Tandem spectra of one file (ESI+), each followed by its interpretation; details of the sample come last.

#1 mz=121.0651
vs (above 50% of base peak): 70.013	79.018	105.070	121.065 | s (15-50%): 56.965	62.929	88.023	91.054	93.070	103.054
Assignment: Main product ions: 103.054 C8H7+, 93.070 C7H9+, 91.054 C7H7+, 79.018 C5H3O+. Composition C8H9O+; not identified further. It comes off at 3.5 min.

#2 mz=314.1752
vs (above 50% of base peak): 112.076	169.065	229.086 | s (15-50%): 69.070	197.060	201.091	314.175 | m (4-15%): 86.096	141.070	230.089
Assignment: Fragments: 229.086 C14H13O3+, 169.065 C12H9O+, 112.076 C6H10NO+. Composition C19H24NO3+; not identified further. Class: Phenols. It comes off at 4.4 min.

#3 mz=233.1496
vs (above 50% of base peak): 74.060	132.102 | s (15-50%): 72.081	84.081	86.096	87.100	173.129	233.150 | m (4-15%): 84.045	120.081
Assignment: Fragments: 132.102 C6H14NO2+, 74.060 C3H8NO+. Ion C10H21N2O4+, likely [M+H]+ of C10H20N2O4; structure open. Class: Carboxylic acids and derivatives. It comes off at 0.9 min.
Candidates for C10H20N2O4 [M+H]+, with the chance of each: 23% COC(=O)C(NC(=O)C(N)C(C)O)C(C)C (in silico); 77% other

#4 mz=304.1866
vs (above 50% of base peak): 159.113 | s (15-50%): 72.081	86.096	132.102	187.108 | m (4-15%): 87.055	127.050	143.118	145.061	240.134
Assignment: Peaks explained: 159.113 C7H15N2O2+, 86.096 C5H12N+, 72.081 C4H10N+. Ion C13H26N3O5+, likely [M+H]+ of C13H25N3O5; structure open. It comes off at 0.8 min.
Candidates for C13H25N3O5 [M+H]+, with the chance of each: 32% Ser-Val-Val, CC(C)C(NC(=O)C(NC(=O)C(N)CO)C(C)C)C(=O)O; 68% other

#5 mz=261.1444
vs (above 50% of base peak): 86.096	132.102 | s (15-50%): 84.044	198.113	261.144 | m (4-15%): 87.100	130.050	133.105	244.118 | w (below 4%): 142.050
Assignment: Neutral losses: H3N (ammonia) to 244.118, C5H7NO3 (pyroglutamic acid) to 132.102. Diagnostic: 86.096 leucine/isoleucine immonium. gamma-Glutamylleucine, C11H20N2O5, [M+H]+, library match (level 2). SMILES CC(C)CC(NC(=O)CCC(N)C(=O)O)C(=O)O No standard was run, so an isomer is possible. Compound class: Organic acids and derivatives / Carboxylic acids and derivatives. It comes off at 1.2 min.

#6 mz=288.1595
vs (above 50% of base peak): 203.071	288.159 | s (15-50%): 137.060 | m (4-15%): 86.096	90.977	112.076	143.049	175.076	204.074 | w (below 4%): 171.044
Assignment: Fragment formulas: 203.071 C12H11O3+, 143.049 C10H7O+, 137.060 C8H9O2+, 112.076 C6H10NO+. Composition C17H22NO3+; not identified further. Class: Phenols. It comes off at 4.2 min.

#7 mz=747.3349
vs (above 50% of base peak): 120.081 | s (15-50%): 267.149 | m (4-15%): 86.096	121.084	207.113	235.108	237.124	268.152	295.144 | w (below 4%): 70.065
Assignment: No confident match or formula. It comes off at 3.2 min.

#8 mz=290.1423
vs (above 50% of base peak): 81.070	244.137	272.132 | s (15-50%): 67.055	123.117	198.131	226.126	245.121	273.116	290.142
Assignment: Fragments: 272.132 C13H22NO3S+, 244.137 C12H22NO2S+, 81.070 C6H9+. Ion C13H24NO4S+, likely [M+H]+ of C13H23NO4S; structure open. Class: Carboxylic acids and derivatives. It comes off at 3.6 min.

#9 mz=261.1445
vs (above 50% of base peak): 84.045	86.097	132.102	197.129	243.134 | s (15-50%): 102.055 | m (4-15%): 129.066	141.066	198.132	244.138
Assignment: Assigned ions: 243.134 C11H19N2O4+, 197.129 C10H17N2O2+, 132.102 C6H14NO2+, 102.055 C4H8NO2+, 86.097 C5H12N+, 84.045 C4H6NO+. Ion C11H21N2O5+, likely [M+H]+ of C11H20N2O5; structure open. Class: Carboxylic acids and derivatives. It comes off at 0.7 min.
Candidates for C11H20N2O5 [M+H]+, with the chance of each: 43% glutamylisoleucine, CCC(C)C(NC(=O)C(N)CCC(=O)O)C(=O)O; 3% Glu-Leu, CC(C)CC(NC(=O)C(N)CCC(=O)O)C(=O)O; 3% gamma-Glu-Ile, CCC(C)C(NC(=O)CCC(N)C(=O)O)C(=O)O; 51% other

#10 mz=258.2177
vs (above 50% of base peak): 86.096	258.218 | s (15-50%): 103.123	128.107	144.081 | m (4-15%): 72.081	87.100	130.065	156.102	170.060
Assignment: Assigned ions: 156.102 C8H14NO2+, 130.065 C9H8N+, 128.107 C7H14NO+, 103.123 C5H15N2+, 86.096 C5H12N+, 72.081 C4H10N+. Ion C13H28N3O2+, likely [M+H]+ of C13H27N3O2; structure open. Class: Carboxylic acids and derivatives. It comes off at 1.2 min.
Candidates for C13H27N3O2 [M+H]+, with the chance of each: 10% CC(=O)NC(CC(C)C)C(=O)NCCCCCN (in silico); 8% CCC(C)C(NC(C)=O)C(=O)NCCCCCN (in silico); 82% other

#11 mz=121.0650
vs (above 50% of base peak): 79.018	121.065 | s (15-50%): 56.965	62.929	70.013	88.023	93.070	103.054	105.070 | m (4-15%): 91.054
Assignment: Composition C8H9O+; not identified further. May be an in-source fragment. It comes off at 4.0 min.

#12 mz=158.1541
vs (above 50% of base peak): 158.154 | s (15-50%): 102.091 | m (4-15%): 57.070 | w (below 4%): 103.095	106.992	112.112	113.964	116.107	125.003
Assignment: Assigned ions: 102.091 C5H12NO+, 57.070 C4H9+. Ion C9H20NO+, likely [M+H]+ of C9H19NO; structure open. It comes off at 4.1 min.

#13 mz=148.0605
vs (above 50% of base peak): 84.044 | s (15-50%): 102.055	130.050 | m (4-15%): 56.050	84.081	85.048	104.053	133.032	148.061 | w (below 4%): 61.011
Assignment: Main product ions: 130.050 C5H8NO3+, 102.055 C4H8NO2+, 84.044 C4H6NO+. Level 2: glutamic acid | C5H9NO4 | [M+H]+ | NC(CCC(=O)O)C(=O)O. Compound class: Organic acids and derivatives > Carboxylic acids and derivatives. It comes off at 0.3 min.

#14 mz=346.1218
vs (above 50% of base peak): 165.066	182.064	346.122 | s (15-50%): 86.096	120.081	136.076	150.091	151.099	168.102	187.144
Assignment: Main product ions: 182.064 C9H12NOS+, 168.102 C9H14NO2+, 165.066 C8H9N2O2+, 86.096 C5H12N+. Ion C17H20N3O3S+, likely [M+H]+ of C17H19N3O3S; structure open. Class: Benzimidazoles. It comes off at 2.7 min.
Candidates for C17H19N3O3S [M+H]+, with the chance of each: 8% COc1cc2[nH]c(SCc3ncc(C)c(OC)c3C)nc2cc1O (in silico); 6% COc1ccc2c(c1)N=C(SCc1ncc(C)c(OC)c1C)[NH+]2[O-]; 3% COc1ccc2nc(SCc3ncc(C)c(OC)c3C)[nH]c2c1O (in silico); 83% other

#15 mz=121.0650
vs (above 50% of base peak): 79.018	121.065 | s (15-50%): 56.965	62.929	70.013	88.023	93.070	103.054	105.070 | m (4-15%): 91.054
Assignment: Assigned ions: 103.054 C8H7+, 93.070 C7H9+, 91.054 C7H7+, 79.018 C5H3O+. Composition C8H9O+; not identified further. It comes off at 4.2 min.

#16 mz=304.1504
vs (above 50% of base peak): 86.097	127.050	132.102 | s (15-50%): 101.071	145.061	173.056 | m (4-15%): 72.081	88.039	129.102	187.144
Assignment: Fragment formulas: 127.050 C5H7N2O2+, 86.097 C5H12N+. Ion C12H22N3O6+, likely [M+H]+ of C12H21N3O6; structure open. It comes off at 0.7 min.
Candidates for C12H21N3O6 [M+H]+, with the chance of each: 11% Gly-Asp-Leu, CC(C)CC(NC(=O)C(CC(=O)O)NC(=O)CN)C(=O)O; 11% Gly-Asp-Ile, CCC(C)C(NC(=O)C(CC(=O)O)NC(=O)CN)C(=O)O; 78% other

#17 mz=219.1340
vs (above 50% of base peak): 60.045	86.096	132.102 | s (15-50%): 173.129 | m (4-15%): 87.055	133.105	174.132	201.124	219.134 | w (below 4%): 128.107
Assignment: [M+H]+ of Serylleucine (C9H18N2O4); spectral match. O=C(O)C(CC(C)C)NC(=O)C(N)CO Stereochemistry is not determined. It comes off at 0.5 min.

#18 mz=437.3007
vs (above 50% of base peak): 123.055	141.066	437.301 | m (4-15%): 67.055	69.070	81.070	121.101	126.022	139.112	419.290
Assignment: Ion C24H41N2O5+, likely [M+H]+ of C24H40N2O5; structure open. It comes off at 4.0 min.

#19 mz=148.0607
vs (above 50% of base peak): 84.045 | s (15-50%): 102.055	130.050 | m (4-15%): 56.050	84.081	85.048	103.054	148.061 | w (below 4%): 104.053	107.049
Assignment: [M+H]+ of glutamic acid (C5H9NO4); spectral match. NC(CCC(=O)O)C(=O)O. It comes off at 0.7 min.

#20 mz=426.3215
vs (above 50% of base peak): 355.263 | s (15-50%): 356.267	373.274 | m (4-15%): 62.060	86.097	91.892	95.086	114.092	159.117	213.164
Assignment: Fragment formulas: 373.274 C24H37O3+, 355.263 C24H35O2+. Composition C24H44NO5+; not identified further. Class: Steroids and steroid derivatives. It comes off at 4.5 min.

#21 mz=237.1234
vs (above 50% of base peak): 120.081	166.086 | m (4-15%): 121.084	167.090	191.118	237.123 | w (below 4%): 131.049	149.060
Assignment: Main product ions: 191.118 C11H15N2O+, 166.086 C9H12NO2+, 120.081 C8H10N+. Ion C12H17N2O3+, likely [M+H]+ of C12H16N2O3; structure open. Class: Carboxylic acids and derivatives. It comes off at 1.0 min.
Candidates for C12H16N2O3 [M+H]+, with the chance of each: 31% Ala-phe, CC(N)C(=O)NC(Cc1ccccc1)C(=O)O; 69% other

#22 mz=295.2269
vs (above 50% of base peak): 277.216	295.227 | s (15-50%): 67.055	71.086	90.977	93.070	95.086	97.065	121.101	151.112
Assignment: Fragment formulas: 277.216 C18H29O2+, 71.086 C5H11+. Composition C18H31O3+; not identified further. It comes off at 4.1 min.

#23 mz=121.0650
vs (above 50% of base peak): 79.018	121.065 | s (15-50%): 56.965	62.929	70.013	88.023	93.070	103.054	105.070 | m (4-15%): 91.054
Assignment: Fragments: 103.054 C8H7+, 93.070 C7H9+, 91.054 C7H7+, 79.018 C5H3O+. Composition C8H9O+; not identified further. It comes off at 4.4 min.

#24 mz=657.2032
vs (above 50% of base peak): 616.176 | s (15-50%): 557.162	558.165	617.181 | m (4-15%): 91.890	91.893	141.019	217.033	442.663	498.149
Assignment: No annotation. It comes off at 4.6 min.

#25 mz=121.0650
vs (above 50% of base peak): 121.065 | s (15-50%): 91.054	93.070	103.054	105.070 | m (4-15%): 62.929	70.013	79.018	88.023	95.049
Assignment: Fragments: 103.054 C8H7+, 93.070 C7H9+, 91.054 C7H7+, 79.018 C5H3O+. Composition C8H9O+; not identified further. It comes off at 2.0 min.

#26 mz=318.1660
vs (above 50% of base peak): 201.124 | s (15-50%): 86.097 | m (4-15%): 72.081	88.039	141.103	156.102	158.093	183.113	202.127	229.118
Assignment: Fragment formulas: 229.118 C10H17N2O4+, 201.124 C9H17N2O3+, 86.097 C5H12N+. Ion C13H24N3O6+, likely [M+H]+ of C13H23N3O6; structure open. Class: Polypeptides. It comes off at 0.7 min.
Candidates for C13H23N3O6 [M+H]+, with the chance of each: 12% Asp-Leu-Ala, CC(C)CC(NC(=O)C(N)CC(=O)O)C(=O)NC(C)C(=O)O; 7% Asp-Ile-Ala, CCC(C)C(NC(=O)C(N)CC(=O)O)C(=O)NC(C)C(=O)O; 81% other

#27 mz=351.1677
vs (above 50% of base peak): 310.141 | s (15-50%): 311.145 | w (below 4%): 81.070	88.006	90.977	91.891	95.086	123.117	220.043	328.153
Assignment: Not annotated. It comes off at 4.1 min.

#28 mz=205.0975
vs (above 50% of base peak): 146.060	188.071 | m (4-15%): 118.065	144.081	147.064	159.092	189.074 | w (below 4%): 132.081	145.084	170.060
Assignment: The precursor loses H3N (ammonia) to 188.071. Tryptophan, C11H12N2O2, [M+H]+, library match (level 2). SMILES NC(Cc1c[nH]c2ccccc12)C(=O)O Ambiguous: O=C(O)CNCc1c[nH]c2ccccc12 fits too. Belongs to Organoheterocyclic compounds / Indoles and derivatives. It comes off at 1.3 min.

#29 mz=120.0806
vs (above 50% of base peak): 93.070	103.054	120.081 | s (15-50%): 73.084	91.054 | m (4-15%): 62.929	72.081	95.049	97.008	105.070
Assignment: Composition C8H10N+; not identified further. May be an in-source fragment. It comes off at 2.4 min.

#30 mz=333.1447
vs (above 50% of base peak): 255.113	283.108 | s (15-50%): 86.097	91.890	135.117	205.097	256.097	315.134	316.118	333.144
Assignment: Main product ions: 315.134 C17H19N2O4+, 283.108 C16H15N2O3+, 255.113 C15H15N2O2+. Tentative composition C17H21N2O5+. It comes off at 3.4 min.

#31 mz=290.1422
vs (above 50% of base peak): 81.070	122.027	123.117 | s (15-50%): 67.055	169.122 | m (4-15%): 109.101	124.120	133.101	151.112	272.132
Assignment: Peaks explained: 272.132 C13H22NO3S+, 169.122 C10H17O2+, 123.117 C9H15+, 122.027 C3H8NO2S+, 81.070 C6H9+, 67.055 C5H7+. Ion C13H24NO4S+, likely [M+H]+ of C13H23NO4S; structure open. Class: Carboxylic acids and derivatives. It comes off at 3.1 min.

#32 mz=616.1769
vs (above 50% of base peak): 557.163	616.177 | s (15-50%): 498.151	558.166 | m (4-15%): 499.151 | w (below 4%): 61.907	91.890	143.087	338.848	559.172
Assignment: Not annotated. It comes off at 4.6 min.

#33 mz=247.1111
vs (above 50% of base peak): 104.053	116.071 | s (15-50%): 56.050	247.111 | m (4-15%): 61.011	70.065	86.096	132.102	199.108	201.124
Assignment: Fragments: 116.071 C5H10NO2+, 104.053 C4H10NS+. Composition C10H19N2O3S+; not identified further. Class: Carboxylic acids and derivatives. It comes off at 0.8 min.

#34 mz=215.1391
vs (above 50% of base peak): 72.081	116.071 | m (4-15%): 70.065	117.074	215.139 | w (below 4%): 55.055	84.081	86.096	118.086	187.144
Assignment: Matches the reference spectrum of Valylproline. Formula C10H18N2O3, ion [M+H]+, structure CC(C)C(N)C(=O)N1CCCC1C(=O)O. (Carboxylic acids and derivatives). It comes off at 0.6 min.

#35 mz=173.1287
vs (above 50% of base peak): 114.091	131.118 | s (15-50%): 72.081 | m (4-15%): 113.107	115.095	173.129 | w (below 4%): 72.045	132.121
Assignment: Neutral losses: C2H2O (ketene) to 131.118. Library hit: N-(4-acetamidobutyl)acetamide; C8H16N2O2; [M+H]+; CC(=O)NCCCCNC(C)=O. Compound class: Carboxylic acids and derivatives. It comes off at 0.5 min.

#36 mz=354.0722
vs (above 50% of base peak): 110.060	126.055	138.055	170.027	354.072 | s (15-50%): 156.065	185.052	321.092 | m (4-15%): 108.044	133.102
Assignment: Peaks explained: 185.052 C8H7F2N2O+, 170.027 C7H8NO2S+, 126.055 C6H8NO2+, 110.060 C6H8NO+. C15H13F2N3O3S, [M+H]+: 4'-O-Demethyl pantoprazole sulfide or an isomer (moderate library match). c1c[nH]c(CSc2nc3ccc(OC(F)F)cc3[nH]2)c(OC)c1=O. It comes off at 3.5 min.

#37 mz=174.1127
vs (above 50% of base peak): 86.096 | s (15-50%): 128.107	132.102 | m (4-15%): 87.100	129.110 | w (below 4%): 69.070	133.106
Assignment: The precursor loses CH2O2 (formic acid (or H2O + CO)) to 128.107. Marker ions: 86.096 leucine/isoleucine immonium. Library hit: N-acetyl-l-leucine; C8H15NO3; [M+H]+; CC(=O)NC(CC(C)C)C(=O)O. Could also be N-Acetyl-D-allo-isoleucine (CCC(C)C(NC(C)=O)C(=O)O). It comes off at 2.3 min.

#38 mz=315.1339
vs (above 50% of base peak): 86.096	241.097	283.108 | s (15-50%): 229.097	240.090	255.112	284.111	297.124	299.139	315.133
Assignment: Peaks explained: 297.124 C17H17N2O3+, 283.108 C16H15N2O3+, 255.112 C15H15N2O2+, 241.097 C14H13N2O2+, 229.097 C13H13N2O2+, 86.096 C5H12N+. Ion C17H19N2O4+, likely [M+H]+ of C17H18N2O4; structure open. It comes off at 3.7 min.
Candidates for C17H18N2O4 [M+H]+, with the chance of each: 30% DMCM, CCc1c(C(=O)OC)ncc2[nH]c3cc(OC)c(OC)cc3c12; 24% COC(=O)C=C1c2[nH]c3cc(OC)ccc3c2CCN1C(C)=O; 4% COC(=O)CCc1ncc(OC)c2c1[nH]c1c(OC)cccc12 (in silico); 42% other

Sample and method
Source: Homo sapiens
Instrument: Q Exactive
Study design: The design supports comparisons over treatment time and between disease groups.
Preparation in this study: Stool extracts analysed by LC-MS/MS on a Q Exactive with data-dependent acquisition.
Sample: time: week 2; material: feces; clinical group: Crohn's disease
Data set: Untargeted Metabolomics Samples UCSD
MassIVE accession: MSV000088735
